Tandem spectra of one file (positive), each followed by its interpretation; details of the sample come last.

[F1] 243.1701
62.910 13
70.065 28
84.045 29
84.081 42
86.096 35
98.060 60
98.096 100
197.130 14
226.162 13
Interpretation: Ion formula C12H23N2O3+; adduct and structure open. (p = 0.96). RT = 1187 s CE 50.
Assigned peaks: m/z 98.096 C6H12N+ | m/z 98.060 C5H8NO+ | m/z 86.096 C5H12N+ | m/z 84.081 C5H10N+ | m/z 84.045 C4H6NO+ | m/z 70.065 C4H8N+

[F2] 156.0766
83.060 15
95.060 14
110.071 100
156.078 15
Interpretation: [M+H]+ of C6H9N3O2: histidine, NC(Cc1c[nH]cn1)C(=O)O. (p = 0.90). RT = 1187 s CE 50.
Assigned peaks: m/z 156.078 C6H10N3O2+ (precursor) | m/z 110.071 C5H8N3+ histidine immonium | m/z 95.060 C5H7N2+ (CH3NO2 lost) | m/z 83.060 C4H7N2+ from *Cc1c[nH]cn1
Possible structures for C6H9N3O2 [M+H]+ (probability): histidine, NC(Cc1c[nH]cn1)C(=O)O (0.90) | not listed (0.10)

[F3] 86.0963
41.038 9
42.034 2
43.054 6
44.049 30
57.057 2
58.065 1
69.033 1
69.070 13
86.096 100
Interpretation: Ion formula C5H12N+; adduct and structure open. (p = 1.00). RT = 1188 s CE 50.
Assigned peaks: m/z 86.096 C5H12N+ (precursor) | m/z 69.070 C5H9+ (NH3 lost) | m/z 58.065 C3H8N+ (C2H4 lost) | m/z 44.049 C2H6N+ (C3H6 lost) | m/z 43.054 C3H7+ (C2H5N lost) | m/z 42.034 C2H4N+ (C3H8 lost) | m/z 41.038 C3H5+ (C2H7N lost)

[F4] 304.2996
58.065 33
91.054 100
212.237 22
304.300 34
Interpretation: [M]+ of Benzododecinium (C21H38N); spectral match. CCCCCCCCCCCC[N+](C)(C)Cc1ccccc1 Chain, branch and double-bond positions are not determined. RT = 1188 s CE 50.
Assigned peaks: m/z 304.300 C21H38N+ (precursor) | m/z 212.237 C14H30N+ (C7H8 lost) | m/z 91.054 C7H7+ | m/z 58.065 C3H8N+

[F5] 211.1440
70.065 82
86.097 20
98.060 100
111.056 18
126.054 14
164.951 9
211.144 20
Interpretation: Ion formula C11H19N2O2+; adduct and structure open. Class: Carboxylic acids and derivatives. (p = 1.00). RT = 1188 s CE 50.
Assigned peaks: m/z 211.144 C11H19N2O2+ (precursor) | m/z 126.054 C6H8NO2+ (C5H11N lost) | m/z 111.056 C5H7N2O+ | m/z 98.060 C5H8NO+ | m/z 86.097 C5H12N+ | m/z 70.065 C4H8N+

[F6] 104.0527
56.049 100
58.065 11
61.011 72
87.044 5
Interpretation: Ion C4H10NS+, likely [M+H]+ of C4H9NS; structure open. (p = 0.94). RT = 1188 s CE 50.
Assigned peaks: m/z 61.011 C2H5S+ (C2H5N lost) | m/z 58.065 C3H8N+ (CH2S lost) | m/z 56.049 C3H6N+ (CH4S lost)
Possible structures for C4H9NS [M+H]+ (probability): CSCCC=N (in silico) (0.17) | 1-(methylsulfanylmethyl)aziridine, CSCN1CC1 (0.10) | N-(methylsulfanylmethyl)ethenamine, C=CNCSC (0.05) | not listed (0.68)

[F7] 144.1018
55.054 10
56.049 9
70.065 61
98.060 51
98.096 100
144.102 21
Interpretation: Ion formula C7H14NO2+; adduct and structure open. (p = 1.00). RT = 1188 s CE 50.
Assigned peaks: m/z 144.102 C7H14NO2+ (precursor) | m/z 98.096 C6H12N+ (CH2O2 lost) | m/z 98.060 C5H8NO+ (C2H6O lost) | m/z 70.065 C4H8N+ (C3H6O2 lost) | m/z 56.049 C3H6N+ (C4H8O2 lost) | m/z 55.054 C4H7+ (C3H7NO2 lost)

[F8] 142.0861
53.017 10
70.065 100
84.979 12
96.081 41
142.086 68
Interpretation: Ion formula C7H12NO2+; adduct and structure open. (p = 1.00). RT = 1188 s CE 50.
Assigned peaks: m/z 142.086 C7H12NO2+ (precursor) | m/z 96.081 C6H10N+ (CH2O2 lost) | m/z 70.065 C4H8N+ (C3H4O2 lost)

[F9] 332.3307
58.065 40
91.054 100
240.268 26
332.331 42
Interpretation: Ion formula C23H42N+; adduct and structure open. (p = 1.00). RT = 1189 s CE 50.
Assigned peaks: m/z 332.331 C23H42N+ (precursor) | m/z 240.268 C16H34N+ (C7H8 lost) | m/z 91.054 C7H7+ | m/z 58.065 C3H8N+

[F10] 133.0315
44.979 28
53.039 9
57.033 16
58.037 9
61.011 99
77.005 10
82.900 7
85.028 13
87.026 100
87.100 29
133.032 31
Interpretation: Ion formula C5H9O2S+; adduct and structure open. (p = 1.00). RT = 1189 s CE 50.
Assigned peaks: m/z 133.032 C5H9O2S+ (precursor) | m/z 87.026 C4H7S+ (CH2O2 lost) | m/z 85.028 C4H5O2+ (CH4S lost) | m/z 77.005 C2H5OS+ (C3H4O lost) | m/z 61.011 C2H5S+ (C3H4O2 lost) | m/z 57.033 C3H5O+ (C2H4OS lost) | m/z 53.039 C4H5+ (CH4O2S lost) | m/z 44.979 CHS+ (C4H8O2 lost)

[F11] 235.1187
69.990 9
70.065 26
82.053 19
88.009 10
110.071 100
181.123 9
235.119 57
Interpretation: Ion formula C11H15N4O2+; adduct and structure open. (p = 1.00). RT = 1189 s CE 50.
Assigned peaks: m/z 235.119 C11H15N4O2+ (precursor) | m/z 110.071 C5H8N3+ | m/z 70.065 C4H8N+

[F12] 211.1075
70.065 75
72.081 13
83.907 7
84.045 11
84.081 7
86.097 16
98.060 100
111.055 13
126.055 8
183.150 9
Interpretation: Ion formula C10H15N2O3+; adduct and structure open. (p = 0.99). RT = 1189 s CE 50.
Assigned peaks: m/z 126.055 C6H8NO2+ (C4H7NO lost) | m/z 111.055 C5H7N2O+ | m/z 98.060 C5H8NO+ | m/z 86.097 C5H12N+ | m/z 84.081 C5H10N+ | m/z 84.045 C4H6NO+ | m/z 72.081 C4H10N+ | m/z 70.065 C4H8N+
Possible structures for C10H14N2O3 [M+H]+ (probability): Cyclic-Pro-hyp, O=C1C2CC(O)CN2C(=O)C2CCCN12 (0.10) | not listed (0.90)

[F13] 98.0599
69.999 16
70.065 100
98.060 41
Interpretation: Ion formula C5H8NO+; adduct and structure open. (p = 1.00). RT = 1189 s CE 50.
Assigned peaks: m/z 98.060 C5H8NO+ (precursor) | m/z 70.065 C4H8N+ (CO lost)
Possible structures (probability): Proline, O=C(O)C1CCCN1 as [M+H-H2O]+ (0.09) | 3-prop-2-enylaziridin-2-one, C=CCC1NC1=O as [M+H]+ (0.04) | not listed (0.87)

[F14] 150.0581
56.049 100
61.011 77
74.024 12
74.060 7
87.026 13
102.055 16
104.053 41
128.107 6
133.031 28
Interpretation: [M+H]+ of Methionine (C5H11NO2S); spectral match. S(C)CCC(N)C(=O)O Isomers are not excluded. RT = 1190 s CE 50.
Assigned peaks: m/z 133.031 C5H9O2S+ (NH3 lost) | m/z 104.053 C4H10NS+ (CH2O2 lost) | m/z 102.055 C4H8NO2+ (CH4S lost) | m/z 87.026 C4H7S+ (CH5NO2 lost) | m/z 74.060 C3H8NO+ (C2H4OS lost) | m/z 74.024 C2H4NO2+ (C3H8S lost) | m/z 61.011 C2H5S+ (C3H7NO2 lost) | m/z 56.049 C3H6N+ (C2H6O2S lost)

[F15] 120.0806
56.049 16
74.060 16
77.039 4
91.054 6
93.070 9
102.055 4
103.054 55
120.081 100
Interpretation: Ion formula C8H10N+; adduct and structure open. Possibly formed in the source. (p = 1.00). RT = 1190 s CE 50.
Assigned peaks: m/z 120.081 C8H10N+ (precursor) | m/z 103.054 C8H7+ (NH3 lost) | m/z 93.070 C7H9+ (HCN lost) | m/z 91.054 C7H7+ (CH3N lost) | m/z 77.039 C6H5+ (C2H5N lost) | m/z 56.049 C3H6N+ (C5H4 lost)

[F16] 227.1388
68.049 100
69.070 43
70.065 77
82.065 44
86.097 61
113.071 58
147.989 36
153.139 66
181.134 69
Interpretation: Ion C11H19N2O3+, likely [M+H]+ of C11H18N2O3; structure open. (p = 0.92). RT = 1190 s CE 50.
Assigned peaks: m/z 181.134 C10H17N2O+ (CH2O2 lost) | m/z 153.139 C9H17N2+ (C2H2O3 lost) | m/z 113.071 C5H9N2O+ | m/z 86.097 C5H12N+ | m/z 82.065 C5H8N+ | m/z 70.065 C4H8N+ | m/z 69.070 C5H9+ | m/z 68.049 C4H6N+
Possible structures for C11H18N2O3 [M+H]+ (probability): cyclo(L-Leu-L-4-Hyp), CC(C)CC1NC(=O)C2CC(O)CN2C1=O (0.12) | CC(C)CC1NC(=O)C2C(O)CCN2C1=O (0.10) | CCC(C)C1NC(=O)C2C(O)CCN2C1=O (0.07) | CCC(C)C1NC(=O)C2CCC(O)N2C1=O (0.04) | Staphyloamide A, CCC(C)C1NC(=O)C2(O)CCCN2C1=O (0.04) | not listed (0.63)

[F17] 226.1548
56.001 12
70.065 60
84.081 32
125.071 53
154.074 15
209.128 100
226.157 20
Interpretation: Ion formula C11H20N3O2+; adduct and structure open. (p = 0.99). RT = 1190 s CE 50.
Assigned peaks: m/z 226.157 C11H20N3O2+ (precursor) | m/z 209.128 C11H17N2O2+ (NH3 lost) | m/z 154.074 C7H10N2O2+• | m/z 125.071 C6H9N2O+ | m/z 84.081 C5H10N+ | m/z 70.065 C4H8N+

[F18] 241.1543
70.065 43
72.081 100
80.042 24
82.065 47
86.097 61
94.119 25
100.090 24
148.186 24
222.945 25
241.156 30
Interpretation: Ion formula C12H21N2O3+; adduct and structure open. (p = 1.00). RT = 1190 s CE 50.
Assigned peaks: m/z 241.156 C12H21N2O3+ (precursor) | m/z 86.097 C5H12N+ | m/z 82.065 C5H8N+ | m/z 72.081 C4H10N+ | m/z 70.065 C4H8N+

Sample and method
Organism: Escherichia coli
Mass spectrometer: Thermo Orbitrap Exploris 240
Time: 2 h
Material: culture supernatant
Strain: clinical isolate
Treatment: untreated growth control
Project: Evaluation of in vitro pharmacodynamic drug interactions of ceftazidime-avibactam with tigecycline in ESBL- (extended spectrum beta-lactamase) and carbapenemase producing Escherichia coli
